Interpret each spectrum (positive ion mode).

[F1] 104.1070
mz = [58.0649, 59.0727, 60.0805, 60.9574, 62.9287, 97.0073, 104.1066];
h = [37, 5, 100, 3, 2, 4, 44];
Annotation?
Choline, C[N+](C)(C)CCO; C5H14NO, [M]+. No standard was run. Confidence 0.96. Eluted at 0.8 min.
Chance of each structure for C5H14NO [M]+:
Choline, C[N+](C)(C)CCO (0.96)
not listed (0.04)
Peak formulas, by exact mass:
58.0649 = C3H8N+ dimethyliminium
60.0805 = C3H10N+ protonated trimethylamine
104.1066 = C5H14NO+ (precursor)

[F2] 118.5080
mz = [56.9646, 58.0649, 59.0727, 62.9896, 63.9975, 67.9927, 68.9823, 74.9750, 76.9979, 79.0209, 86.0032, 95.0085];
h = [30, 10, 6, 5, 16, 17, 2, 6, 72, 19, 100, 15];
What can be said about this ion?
Not annotated. Eluted at 0.9 min.

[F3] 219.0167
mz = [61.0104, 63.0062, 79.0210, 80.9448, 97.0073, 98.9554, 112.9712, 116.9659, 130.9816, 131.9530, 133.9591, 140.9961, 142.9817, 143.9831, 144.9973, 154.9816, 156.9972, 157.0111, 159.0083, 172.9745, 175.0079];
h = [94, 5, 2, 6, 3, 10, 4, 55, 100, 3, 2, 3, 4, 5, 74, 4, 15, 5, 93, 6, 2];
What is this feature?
No annotation. Eluted at 1.0 min.

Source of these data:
Run type: blank
Method: Orbitrap ID-X, LC-MS/MS
Title: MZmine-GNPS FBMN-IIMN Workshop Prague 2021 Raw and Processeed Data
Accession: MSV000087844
